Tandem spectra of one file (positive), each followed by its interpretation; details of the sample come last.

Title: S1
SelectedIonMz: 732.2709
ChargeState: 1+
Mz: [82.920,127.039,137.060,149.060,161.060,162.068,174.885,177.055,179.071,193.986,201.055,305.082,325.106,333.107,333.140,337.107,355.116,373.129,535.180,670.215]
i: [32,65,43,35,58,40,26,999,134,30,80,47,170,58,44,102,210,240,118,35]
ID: Ion C32H46NO18+, likely [M+NH4]+ of C32H42O18; structure open. Confidence 0.98. Retention time: 234 s.
Peak assignments: 127.039 C6H7O3+; 137.060 C8H9O2+; 161.060 C10H9O2+; 177.055 C10H9O3+; 179.071 C10H11O3+; 201.055 C12H9O3+; 305.082 C19H13O4+; 333.140 C11H25O11+; 337.107 C20H17O5+; 373.129 C20H21O7+

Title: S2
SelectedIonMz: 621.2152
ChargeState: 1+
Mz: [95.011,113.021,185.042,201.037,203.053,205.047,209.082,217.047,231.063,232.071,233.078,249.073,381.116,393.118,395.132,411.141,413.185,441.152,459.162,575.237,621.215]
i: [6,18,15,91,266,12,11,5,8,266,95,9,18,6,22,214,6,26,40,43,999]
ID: Ion C28H38NaO14+, likely [M+Na]+ of C28H38O14; structure open. Confidence 0.99. Retention time: 235 s.
Structure candidates for C28H38O14 [M+Na]+, most likely first: COc1cc(C(OC2OC(CO)C(O)C(O)C2O)C(CO)Oc2c(OC)cc(C=CCO)cc2OC)cc(OC)c1O (0.49); COc1cc(C(O)C(COC2OC(CO)C(O)C(O)C2O)Oc2c(OC)cc(CC=CO)cc2OC)cc(OC)c1O (0.10); COc1cc(C(O)C(COC2C(O)OC(CO)C(O)C2O)Oc2c(OC)cc(C=CCO)cc2OC)cc(OC)c1O (0.04); none of these (0.37)
Peak assignments: 113.021 C3H6NaO3+; 201.037 C6H10NaO6+; 203.053 C6H12NaO6+; 205.047 C9H10NaO4+; 209.082 C11H13O4+; 232.071 C11H13NaO4+•; 381.116 C16H22NaO9+; 395.132 C17H24NaO9+; 411.141 C21H24NaO7+; 441.152 C22H26NaO8+ loss of C6H12O6; 459.162 C22H28NaO9+ loss of C6H10O5; 621.215 C28H38NaO14+ (precursor)

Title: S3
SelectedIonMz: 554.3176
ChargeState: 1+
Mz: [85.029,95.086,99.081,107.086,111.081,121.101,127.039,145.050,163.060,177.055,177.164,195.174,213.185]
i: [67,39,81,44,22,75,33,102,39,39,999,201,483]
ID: Ion C25H48NO12+, likely [M+NH4]+ of C25H44O12; structure open. Confidence 0.99. Retention time: 235 s.
Peak assignments: 85.029 C4H5O2+; 99.081 C6H11O+; 107.086 C8H11+; 121.101 C9H13+; 145.050 C6H9O4+; 177.164 C13H21+; 195.174 C13H23O+; 213.185 C13H25O2+

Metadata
Sample origin: Schoenoplectus pungens
Instrument: Orbitrap Fusion
Sample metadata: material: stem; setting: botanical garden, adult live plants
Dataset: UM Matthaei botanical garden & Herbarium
